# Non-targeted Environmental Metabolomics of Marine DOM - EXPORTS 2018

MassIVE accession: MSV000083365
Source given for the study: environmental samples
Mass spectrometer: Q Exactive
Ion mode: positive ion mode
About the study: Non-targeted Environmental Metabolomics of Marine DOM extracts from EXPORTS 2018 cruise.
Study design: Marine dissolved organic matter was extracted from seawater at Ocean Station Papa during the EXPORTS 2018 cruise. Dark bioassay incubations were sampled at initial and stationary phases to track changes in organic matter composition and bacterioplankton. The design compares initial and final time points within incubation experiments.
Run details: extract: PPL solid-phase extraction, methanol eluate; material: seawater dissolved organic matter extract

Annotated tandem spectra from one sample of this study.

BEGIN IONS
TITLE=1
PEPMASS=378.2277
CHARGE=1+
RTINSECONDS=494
81.070 16 C6H9+
93.070 21 C7H9+
95.049 71 C6H7O+
95.086 39 C7H11+
97.065 26 C6H9O+
107.086 33 C8H11+
121.101 34 C9H13+
123.081 31
133.101 16 C10H13+
137.096 23 C9H13O+
139.112 39 C9H15O+
140.107 16 C8H14NO+
161.097 17 C11H13O+
163.112 38 C11H15O+
165.091 100 C10H13O2+
315.159 23 C19H23O4+ loss of C2H9NO
329.138 18
343.154 37
343.191 33 C21H27O4+ loss of H2O + NH3
360.224 20
361.165 42
361.202 31 C21H29O5+ loss of NH3
END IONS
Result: Ion formula C21H32NO5+; adduct and structure open. (p = 0.97)

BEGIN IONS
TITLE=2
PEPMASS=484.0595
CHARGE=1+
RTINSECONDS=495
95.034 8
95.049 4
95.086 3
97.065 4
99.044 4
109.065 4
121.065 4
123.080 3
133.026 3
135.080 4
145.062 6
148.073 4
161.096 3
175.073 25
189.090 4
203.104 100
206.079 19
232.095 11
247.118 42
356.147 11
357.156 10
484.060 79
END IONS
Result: No annotation.

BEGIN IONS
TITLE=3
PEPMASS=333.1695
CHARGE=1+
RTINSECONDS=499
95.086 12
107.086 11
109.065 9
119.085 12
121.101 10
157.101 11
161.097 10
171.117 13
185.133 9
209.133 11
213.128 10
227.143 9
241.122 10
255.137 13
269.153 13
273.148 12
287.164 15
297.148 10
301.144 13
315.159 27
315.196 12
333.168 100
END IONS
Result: Unassigned.

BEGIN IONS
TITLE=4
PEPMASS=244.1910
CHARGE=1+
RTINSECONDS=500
81.070 8 C6H9+
83.086 8 C6H11+
93.070 8 C7H9+
95.086 6 C7H11+
97.065 5 C6H9O+
97.101 3
99.081 3
107.086 5 C8H11+
109.101 4 C8H13+
111.081 4 C7H11O+
121.101 6 C9H13+
135.117 7 C10H15+
149.133 28 C11H17+ loss of C2H9NO3
159.117 4 C12H15+ loss of CH11NO3
166.159 21 C11H20N+ loss of C2H6O3
167.107 3
167.143 13 C11H19O+ loss of C2H7NO2
177.128 4 C12H17O+ loss of CH9NO2
184.170 6 C11H22NO+ loss of C2H4O2
191.179 3
194.154 4 C12H20NO+ loss of CH6O2
212.165 100 C12H22NO2+ loss of CH4O
END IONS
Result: Ion formula C13H26NO3+; adduct and structure open. Class: Fatty Acyls. (p = 1.00)

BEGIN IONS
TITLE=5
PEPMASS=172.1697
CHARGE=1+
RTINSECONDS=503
109.101 2 C8H13+ loss of C2H9NO
116.107 18 C6H14NO+ loss of C4H8
130.159 18 C8H20N+ loss of C2H2O
172.170 100 C10H22NO+ (precursor)
END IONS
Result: C10H22NO+; most likely C10H21NO as [M+H]+. No structure assigned. Class: Carboxylic acids and derivatives. (p = 0.98).
Ranked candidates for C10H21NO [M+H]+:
- N,N-Dibutylacetamide, CCCCN(CCCC)C(C)=O (0.17)
- something else (0.83)

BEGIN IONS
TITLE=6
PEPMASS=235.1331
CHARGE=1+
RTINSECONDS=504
105.070 5 C8H9+
119.085 8 C9H11+
121.065 6 C8H9O+
131.086 5 C10H11+
133.101 13 C10H13+
143.086 6 C11H11+ loss of C3H8O3
147.044 8 C9H7O2+ loss of C5H12O
147.081 14 C10H11O+ loss of C4H8O2
147.117 8 C11H15+ loss of C3H4O3
157.101 7 C12H13+ loss of C2H6O3
159.080 6 C11H11O+ loss of C3H8O2
161.060 8 C10H9O2+ loss of C4H10O
161.096 40 C11H13O+ loss of C3H6O2
163.076 8 C10H11O2+ loss of C4H8O
175.076 7 C11H11O2+ loss of C3H8O
175.112 22 C12H15O+ loss of C2H4O2
189.127 5 C13H17O+ loss of CH2O2
193.122 7 C12H17O2+ loss of C2H2O
203.106 33 C13H15O2+ loss of CH4O
217.123 12 C14H17O2+ loss of H2O
217.158 6
235.133 100 C14H19O3+ (precursor)
END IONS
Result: Ion formula C14H19O3+; adduct and structure open. (p = 1.00)

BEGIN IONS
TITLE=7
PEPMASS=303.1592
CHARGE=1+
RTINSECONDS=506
107.086 10 C8H11+
109.065 9 C7H9O+
119.085 10 C9H11+
133.101 10 C10H13+
149.096 11 C10H13O+
157.102 10 C12H13+
165.092 9 C10H13O2+
169.102 9 C13H13+
171.117 9 C13H15+
173.096 10 C12H13O+
187.112 9 C13H15O+
197.133 10 C15H17+
201.128 9 C14H17O+
207.101 28 C12H15O3+ loss of C6H8O
215.143 9 C15H19O+ loss of C3H4O3
243.100 9
243.138 19 C16H19O2+ loss of C2H4O2
257.154 22 C17H21O2+ loss of CH2O2
267.120 13
285.149 25 C18H21O3+ loss of H2O
285.185 14
303.158 100 C18H23O4+ (precursor)
END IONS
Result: Ion formula C18H23O4+; adduct and structure open. (p = 1.00)

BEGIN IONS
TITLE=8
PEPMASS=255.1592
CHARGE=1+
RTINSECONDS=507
95.086 5 C7H11+
107.086 3
109.101 17 C8H13+
111.080 3
123.080 2
125.096 4
135.081 4
135.117 2
137.096 7 C9H13O+
139.075 12 C8H11O2+
149.133 12 C11H17+
151.112 2
151.148 11 C11H19+
153.091 3
167.143 8 C11H19O+ loss of C3H4O3
175.148 2
177.127 2
191.143 4 C13H19O+ loss of CH2O2 + H2O
193.159 4
195.138 100 C12H19O2+ loss of C2H4O2
237.148 2
255.159 10 C14H23O4+ (precursor)
END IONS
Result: Ion formula C14H23O4+; adduct and structure open. (p = 0.99)

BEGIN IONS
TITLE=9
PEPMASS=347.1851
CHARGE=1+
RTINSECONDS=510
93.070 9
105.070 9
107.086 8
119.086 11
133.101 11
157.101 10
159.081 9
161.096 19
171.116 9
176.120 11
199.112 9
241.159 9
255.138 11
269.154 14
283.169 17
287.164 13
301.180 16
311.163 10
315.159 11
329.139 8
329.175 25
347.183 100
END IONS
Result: Unknown.

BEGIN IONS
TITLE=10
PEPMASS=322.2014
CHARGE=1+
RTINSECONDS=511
83.048 5
85.064 1
97.063 2
105.068 2
111.079 2
119.084 7
159.116 2 C12H15+
161.096 1 C11H13O+
171.117 2 C13H15+
173.096 4
187.112 8 C13H15O+
189.127 4 C13H17O+
199.149 2 C15H19+
227.143 6 C16H19O+ loss of C2H9NO3
241.159 6 C17H21O+ loss of CH7NO3
245.153 2 C16H21O2+ loss of C2H7NO2
259.169 4 C17H23O2+ loss of CH5NO2
269.154 6 C18H21O2+ loss of 2 H2O + NH3
287.164 100 C18H23O3+ loss of H2O + NH3
305.140 2
305.175 26 C18H25O4+ loss of NH3
322.203 14 C18H28NO4+ (precursor)
END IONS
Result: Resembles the [M+NH4]+ spectrum of Psilostachyin B (C=C1C(=O)OC2C1CCC(C)=C1CCC(=O)OC12C, m/z 280.1543); the precursor differs by +C3H6. Formula C18H24O4, [M+NH4]+. Treat the relationship as a lead only.

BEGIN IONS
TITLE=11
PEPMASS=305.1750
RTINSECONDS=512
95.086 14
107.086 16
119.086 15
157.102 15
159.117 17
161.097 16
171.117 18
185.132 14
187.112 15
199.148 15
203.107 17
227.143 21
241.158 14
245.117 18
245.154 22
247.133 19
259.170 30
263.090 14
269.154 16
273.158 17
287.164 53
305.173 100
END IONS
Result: Not annotated.

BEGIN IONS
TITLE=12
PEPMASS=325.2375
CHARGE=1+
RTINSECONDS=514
81.070 40 C6H9+
85.065 45 C5H9O+
93.070 45 C7H9+
95.086 54 C7H11+
105.070 65 C8H9+
107.086 45 C8H11+
119.086 66 C9H11+
121.101 48 C9H13+
123.081 50
131.086 43 C10H11+
145.101 61 C11H13+
159.117 70 C12H15+
161.133 74 C12H17+
173.133 71 C13H17+
185.133 76
187.148 51
197.132 39
233.154 44
259.206 76 C18H27O+ loss of CH6O3
271.206 81 C19H27O+ loss of 3 H2O
289.216 100 C19H29O2+ loss of 2 H2O
308.194 46
END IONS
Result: Ion formula C19H33O4+; adduct and structure open. (p = 0.99)
